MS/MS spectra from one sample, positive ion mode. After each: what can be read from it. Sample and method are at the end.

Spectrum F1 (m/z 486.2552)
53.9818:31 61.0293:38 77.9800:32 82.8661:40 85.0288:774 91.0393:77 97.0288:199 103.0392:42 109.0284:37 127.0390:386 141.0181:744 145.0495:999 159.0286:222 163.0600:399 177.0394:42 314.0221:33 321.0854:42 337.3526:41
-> C20H40NO12+; most likely C20H36O12 as [M+NH4]+. No structure assigned. Class: Fatty Acyls. (p = 0.99). RT 292 s.
Annotated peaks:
  m/z 177.0394 C6H9O6+
  m/z 163.0600 C6H11O5+
  m/z 159.0286 C6H7O5+
  m/z 145.0495 C6H9O4+
  m/z 141.0181 C6H5O4+
  m/z 127.0390 C6H7O3+
  m/z 103.0392 C4H7O3+
  m/z 97.0288 C5H5O2+
  m/z 91.0393 C3H7O3+
  m/z 85.0288 C4H5O2+

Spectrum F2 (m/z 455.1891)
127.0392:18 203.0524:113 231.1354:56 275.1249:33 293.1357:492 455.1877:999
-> C20H32NaO10+; most likely C20H32O10 as [M+Na]+. No structure assigned. (p = 0.98). RT 302 s.
Annotated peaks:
  m/z 455.1877 precursor
  m/z 293.1357 C14H22NaO5+ (loss of C6H10O5)
  m/z 275.1249 C14H20NaO4+ (loss of C6H12O6)
  m/z 231.1354 C13H20NaO2+
  m/z 203.0524 C6H12NaO6+

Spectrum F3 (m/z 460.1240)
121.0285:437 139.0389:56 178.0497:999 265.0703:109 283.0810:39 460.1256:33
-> The ion is C22H22NO10+. Class: Organooxygen compounds. (p = 0.98). RT 303 s.
Annotated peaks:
  m/z 460.1256 precursor
  m/z 265.0703 C13H13O6+ (loss of C9H9NO4)
  m/z 178.0497 C9H8NO3+
  m/z 139.0389 C7H7O3+
  m/z 121.0285 C7H5O2+

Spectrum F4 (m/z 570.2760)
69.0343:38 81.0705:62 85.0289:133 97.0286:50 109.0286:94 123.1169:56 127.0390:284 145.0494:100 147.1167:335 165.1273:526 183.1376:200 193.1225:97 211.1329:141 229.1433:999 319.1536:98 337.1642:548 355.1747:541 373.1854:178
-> C24H44NO14+; most likely C24H40O14 as [M+NH4]+. No structure assigned. (p = 0.98). RT 306 s.
Annotated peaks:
  m/z 373.1854 C18H29O8+ (loss of C6H15NO6)
  m/z 229.1433 C12H21O4+
  m/z 211.1329 C12H19O3+
  m/z 193.1225 C12H17O2+
  m/z 183.1376 C11H19O2+
  m/z 165.1273 C11H17O+
  m/z 147.1167 C11H15+
  m/z 145.0494 C6H9O4+
  m/z 127.0390 C6H7O3+
  m/z 123.1169 C9H15+
  m/z 109.0286 C6H5O2+
  m/z 97.0286 C5H5O2+
  m/z 85.0289 C4H5O2+
  m/z 81.0705 C6H9+

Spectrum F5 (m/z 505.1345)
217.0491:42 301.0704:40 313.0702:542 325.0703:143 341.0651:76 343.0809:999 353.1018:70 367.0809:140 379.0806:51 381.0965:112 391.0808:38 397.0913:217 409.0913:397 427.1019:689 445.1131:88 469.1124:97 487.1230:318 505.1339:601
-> Level 3: related to the [M+H]+ ion of Swertiajaponin, COc1cc2oc(-c3ccc(O)c(O)c3)cc(=O)c2c(O)c1C1OC(CO)C(O)C(O)C1O, with +C2H2O (+42.0106 Da). That gives C24H24O12 ([M+H]+). The scaffold is a hypothesis. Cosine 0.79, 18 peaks. RT 311 s.
Annotated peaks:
  m/z 505.1339 precursor
  m/z 487.1230 C24H23O11+ (loss of H2O)
  m/z 469.1124 C24H21O10+ (loss of 2 H2O)
  m/z 445.1131 C22H21O10+ (loss of C2H4O2)
  m/z 427.1019 C22H19O9+ (loss of C2H6O3)
  m/z 409.0913 C22H17O8+ (loss of C2H8O4)
  m/z 397.0913 C21H17O8+ (loss of C3H8O4)
  m/z 391.0808 C22H15O7+ (loss of C2H10O5)
  m/z 381.0965 C21H17O7+ (loss of C3H8O5)
  m/z 379.0806 C21H15O7+ (loss of C3H10O5)
  m/z 367.0809 C20H15O7+ (loss of C4H10O5)
  m/z 353.1018 C20H17O6+ (loss of C4H8O6)
  m/z 343.0809 C18H15O7+ (loss of C6H10O5)
  m/z 341.0651 C18H13O7+ (loss of C6H12O5)
  m/z 325.0703 C18H13O6+ (loss of C6H12O6)
  m/z 313.0702 C17H13O6+ (loss of C7H12O6)
  m/z 301.0704 C16H13O6+

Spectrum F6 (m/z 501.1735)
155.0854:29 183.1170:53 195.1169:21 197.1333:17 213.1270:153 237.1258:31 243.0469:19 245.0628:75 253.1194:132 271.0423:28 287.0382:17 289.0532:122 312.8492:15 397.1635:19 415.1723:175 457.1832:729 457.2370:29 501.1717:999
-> C24H30NaO10+; most likely C24H30O10 as [M+Na]+. No structure assigned. (p = 0.96). RT 318 s.
Annotated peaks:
  m/z 501.1717 precursor
  m/z 457.1832 C23H30NaO8+ (loss of CO2)
  m/z 415.1723 C21H28NaO7+ (loss of C3H2O3)
  m/z 289.0532 C9H14NaO9+
  m/z 253.1194 C15H18NaO2+
  m/z 245.0628 C8H14NaO7+
  m/z 237.1258 C15H18NaO+
  m/z 213.1270 C15H17O+
  m/z 183.1170 C14H15+

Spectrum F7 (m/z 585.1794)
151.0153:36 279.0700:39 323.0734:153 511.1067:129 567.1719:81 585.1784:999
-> Ion formula probably C24H34NaO15+. (p = 0.62). RT 321 s.
Annotated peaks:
  m/z 585.1784 precursor
  m/z 567.1719 C24H32NaO14+ (loss of H2O)
  m/z 511.1067 C20H24NaO14+ (loss of C4H10O)
  m/z 323.0734 C13H16NaO8+
  m/z 279.0700 C8H16NaO9+

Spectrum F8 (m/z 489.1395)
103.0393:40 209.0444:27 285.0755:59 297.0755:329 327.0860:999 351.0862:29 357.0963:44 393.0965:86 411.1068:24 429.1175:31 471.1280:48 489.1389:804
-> C24H25O11+; most likely C24H24O11 as [M+H]+. No structure assigned. (p = 0.99). RT 325 s.
Possible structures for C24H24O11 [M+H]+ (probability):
  COc1cc(O)c2c(=O)cc(-c3ccc(O)cc3)oc2c1C1OC(COC(C)=O)C(O)C(O)C1O (in silico): 14%
  none of these: 86%
Annotated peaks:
  m/z 489.1389 precursor
  m/z 471.1280 C24H23O10+ (loss of H2O)
  m/z 393.0965 C22H17O7+ (loss of C2H8O4)
  m/z 357.0963 C19H17O7+ (loss of C5H8O4)
  m/z 327.0860 C18H15O6+ (loss of C6H10O5)
  m/z 297.0755 C17H13O5+ (loss of C7H12O6)
  m/z 285.0755 C16H13O5+
  m/z 103.0393 C4H7O3+

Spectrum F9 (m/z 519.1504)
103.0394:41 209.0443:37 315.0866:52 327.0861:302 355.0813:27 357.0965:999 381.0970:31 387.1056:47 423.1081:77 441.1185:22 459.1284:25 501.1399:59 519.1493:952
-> C25H27O12+; most likely C25H26O12 as [M+H]+. No structure assigned. (p = 0.96). RT 326 s.
Annotated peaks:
  m/z 519.1493 precursor
  m/z 501.1399 C25H25O11+ (loss of H2O)
  m/z 423.1081 C23H19O8+ (loss of C2H8O4)
  m/z 357.0965 C19H17O7+ (loss of C6H10O5)
  m/z 327.0861 C18H15O6+ (loss of C7H12O6)
  m/z 315.0866 C17H15O6+
  m/z 103.0394 C4H7O3+

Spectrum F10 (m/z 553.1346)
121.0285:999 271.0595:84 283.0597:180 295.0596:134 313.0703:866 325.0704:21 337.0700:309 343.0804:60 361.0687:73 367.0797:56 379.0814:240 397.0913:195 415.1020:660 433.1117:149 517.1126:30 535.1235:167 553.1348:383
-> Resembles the [M+H]+ spectrum of Vitexin 2''-O-p-coumarate (O=C(C=Cc1ccc(O)cc1)OC1C(c2c(O)cc(O)c3c(=O)cc(-c4ccc(O)cc4)oc23)OC(CO)C(O)C1O, m/z 579.1497); the precursor differs by -C2H2. Likely C28H24O12, observed as [M+H]+. Treat the relationship as a lead only. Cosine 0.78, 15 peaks. RT 339 s.
Annotated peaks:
  m/z 553.1348 precursor
  m/z 415.1020 C21H19O9+ (loss of C7H6O3)
  m/z 397.0913 C21H17O8+ (loss of C7H8O4)
  m/z 379.0814 C21H15O7+ (loss of C7H10O5)
  m/z 337.0700 C19H13O6+
  m/z 325.0704 C18H13O6+
  m/z 313.0703 C17H13O6+
  m/z 295.0596 C17H11O5+
  m/z 283.0597 C16H11O5+
  m/z 121.0285 C7H5O2+

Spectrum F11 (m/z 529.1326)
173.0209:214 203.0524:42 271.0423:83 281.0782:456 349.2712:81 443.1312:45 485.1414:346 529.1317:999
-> C24H26NaO12+; most likely C24H26O12 as [M+Na]+. No structure assigned. (p = 0.95). RT 349 s.
Annotated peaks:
  m/z 529.1317 precursor
  m/z 485.1414 C23H26NaO10+ (loss of CO2)
  m/z 443.1312 C21H24NaO9+ (loss of C3H2O3)
  m/z 281.0782 C15H14NaO4+
  m/z 271.0423 C9H12NaO8+
  m/z 203.0524 C6H12NaO6+
  m/z 173.0209 C8H6NaO3+

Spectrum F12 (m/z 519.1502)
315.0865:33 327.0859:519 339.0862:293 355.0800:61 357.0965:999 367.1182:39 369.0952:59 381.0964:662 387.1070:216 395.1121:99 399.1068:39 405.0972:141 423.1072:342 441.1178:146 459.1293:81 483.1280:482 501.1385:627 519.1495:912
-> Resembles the [M+H]+ spectrum of 6'-O-Acetylmangiferin (CC(=O)OCC1OC(c2c(O)cc3oc4cc(O)c(O)cc4c(=O)c3c2O)C(O)C(O)C1O, m/z 465.1028); the precursor differs by +C4H6. Ion C25H27O12+, neutral C25H26O12. The link is tentative. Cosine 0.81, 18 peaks. RT 356 s.
Annotated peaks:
  m/z 519.1495 precursor
  m/z 501.1385 C25H25O11+ (loss of H2O)
  m/z 483.1280 C25H23O10+ (loss of 2 H2O)
  m/z 441.1178 C23H21O9+ (loss of C2H6O3)
  m/z 423.1072 C23H19O8+ (loss of C2H8O4)
  m/z 405.0972 C23H17O7+ (loss of C2H10O5)
  m/z 395.1121 C22H19O7+ (loss of C3H8O5)
  m/z 381.0964 C21H17O7+ (loss of C4H10O5)
  m/z 367.1182 C21H19O6+ (loss of C4H8O6)
  m/z 357.0965 C19H17O7+ (loss of C6H10O5)
  m/z 339.0862 C19H15O6+ (loss of C6H12O6)
  m/z 327.0859 C18H15O6+ (loss of C7H12O6)
  m/z 315.0865 C17H15O6+

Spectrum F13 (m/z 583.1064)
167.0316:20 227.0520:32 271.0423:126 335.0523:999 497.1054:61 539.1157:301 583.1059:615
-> C26H24NaO14+; most likely C26H24O14 as [M+Na]+. No structure assigned. (p = 0.99). RT 359 s.
Annotated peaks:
  m/z 583.1059 precursor
  m/z 539.1157 C25H24NaO12+ (loss of CO2)
  m/z 497.1054 C23H22NaO11+ (loss of C3H2O3)
  m/z 335.0523 C17H12NaO6+
  m/z 271.0423 C9H12NaO8+

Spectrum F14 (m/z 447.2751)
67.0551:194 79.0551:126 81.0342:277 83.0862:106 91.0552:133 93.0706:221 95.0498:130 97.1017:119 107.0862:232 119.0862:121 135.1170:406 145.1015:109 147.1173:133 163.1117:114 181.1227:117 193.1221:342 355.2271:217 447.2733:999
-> The ion is C26H39O6+. (p = 0.99). RT 360 s.
Annotated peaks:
  m/z 447.2733 precursor
  m/z 355.2271 C23H31O3+ (loss of C3H8O3)
  m/z 193.1221 C12H17O2+
  m/z 181.1227 C11H17O2+
  m/z 163.1117 C11H15O+
  m/z 147.1173 C11H15+
  m/z 145.1015 C11H13+
  m/z 135.1170 C10H15+
  m/z 119.0862 C9H11+
  m/z 107.0862 C8H11+
  m/z 97.1017 C7H13+
  m/z 95.0498 C6H7O+
  m/z 93.0706 C7H9+
  m/z 91.0552 C7H7+
  m/z 83.0862 C6H11+
  m/z 81.0342 C5H5O+
  m/z 79.0551 C6H7+
  m/z 67.0551 C5H7+

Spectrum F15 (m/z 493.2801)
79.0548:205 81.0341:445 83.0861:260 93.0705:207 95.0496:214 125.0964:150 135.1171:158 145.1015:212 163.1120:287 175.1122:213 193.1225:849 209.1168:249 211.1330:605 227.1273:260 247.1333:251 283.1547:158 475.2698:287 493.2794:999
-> Ion formula probably C27H41O8+. (p = 0.81). RT 370 s.
Annotated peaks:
  m/z 493.2794 precursor
  m/z 475.2698 C27H39O7+ (loss of H2O)
  m/z 283.1547 C15H23O5+
  m/z 247.1333 C15H19O3+
  m/z 211.1330 C12H19O3+
  m/z 209.1168 C12H17O3+
  m/z 193.1225 C12H17O2+
  m/z 175.1122 C12H15O+
  m/z 163.1120 C11H15O+
  m/z 145.1015 C11H13+
  m/z 135.1171 C10H15+
  m/z 125.0964 C8H13O+
  m/z 95.0496 C6H7O+
  m/z 93.0705 C7H9+
  m/z 83.0861 C6H11+
  m/z 81.0341 C5H5O+
  m/z 79.0548 C6H7+

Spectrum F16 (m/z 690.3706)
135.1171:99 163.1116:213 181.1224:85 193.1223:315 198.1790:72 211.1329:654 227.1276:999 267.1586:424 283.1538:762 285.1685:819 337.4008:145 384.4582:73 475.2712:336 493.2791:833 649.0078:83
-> C33H56NO14+; most likely C33H52O14 as [M+NH4]+. No structure assigned. (p = 0.96). RT 375 s.
Annotated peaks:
  m/z 493.2791 C27H41O8+ (loss of C6H15NO6)
  m/z 283.1538 C15H23O5+
  m/z 267.1586 C15H23O4+
  m/z 227.1276 C12H19O4+
  m/z 211.1329 C12H19O3+
  m/z 193.1223 C12H17O2+
  m/z 181.1224 C11H17O2+
  m/z 163.1116 C11H15O+
  m/z 135.1171 C10H15+

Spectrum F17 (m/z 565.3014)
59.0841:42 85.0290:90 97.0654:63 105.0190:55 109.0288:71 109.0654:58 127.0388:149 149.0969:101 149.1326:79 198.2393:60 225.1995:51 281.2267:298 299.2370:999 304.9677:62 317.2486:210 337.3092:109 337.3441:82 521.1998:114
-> C30H45O10+; most likely C30H44O10 as [M+H]+. No structure assigned. Class: Steroids and steroid derivatives. (p = 0.94). RT 388 s.
Annotated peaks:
  m/z 317.2486 C21H33O2+
  m/z 299.2370 C21H31O+
  m/z 281.2267 C21H29+
  m/z 149.1326 C11H17+
  m/z 149.0969 C10H13O+
  m/z 127.0388 C6H7O3+
  m/z 109.0654 C7H9O+
  m/z 109.0288 C6H5O2+
  m/z 105.0190 C3H5O4+
  m/z 97.0654 C6H9O+
  m/z 85.0290 C4H5O2+

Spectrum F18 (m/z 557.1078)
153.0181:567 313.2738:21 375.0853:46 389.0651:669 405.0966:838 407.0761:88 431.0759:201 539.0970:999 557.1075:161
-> C30H21O11+; most likely C30H20O11 as [M+H]+. No structure assigned. Class: Flavonoids. (p = 0.94). RT 433 s.
Annotated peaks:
  m/z 557.1075 precursor
  m/z 539.0970 C30H19O10+ (loss of H2O)
  m/z 431.0759 C24H15O8+ (loss of C6H6O3)
  m/z 407.0761 C22H15O8+ (loss of C8H6O3)
  m/z 405.0966 C23H17O7+ (loss of C7H4O4)
  m/z 389.0651 C22H13O7+ (loss of C8H8O4)
  m/z 153.0181 C7H5O4+

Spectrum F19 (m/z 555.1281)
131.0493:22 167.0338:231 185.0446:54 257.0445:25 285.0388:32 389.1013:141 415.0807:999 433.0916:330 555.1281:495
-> C31H23O10+; most likely C31H22O10 as [M+H]+. No structure assigned. Class: Flavonoids. (p = 0.98). RT 463 s.
Annotated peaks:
  m/z 555.1281 precursor
  m/z 433.0916 C24H17O8+ (loss of C7H6O2)
  m/z 415.0807 C24H15O7+ (loss of C7H8O3)
  m/z 389.1013 C23H17O6+ (loss of C8H6O4)
  m/z 185.0446 C8H9O5+
  m/z 167.0338 C8H7O4+

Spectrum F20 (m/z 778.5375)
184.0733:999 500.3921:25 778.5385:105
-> C44H77NO8P+; most likely C44H76NO8P as [M+H]+. No structure assigned. (p = 0.96). RT 480 s.
Annotated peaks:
  m/z 778.5385 precursor
  m/z 184.0733 C5H15NO4P+

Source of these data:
Sample origin: Ochna multiflora
Acquired on: Orbitrap Fusion
Material: leaf
Setting: botanical garden, adult live plants
Title: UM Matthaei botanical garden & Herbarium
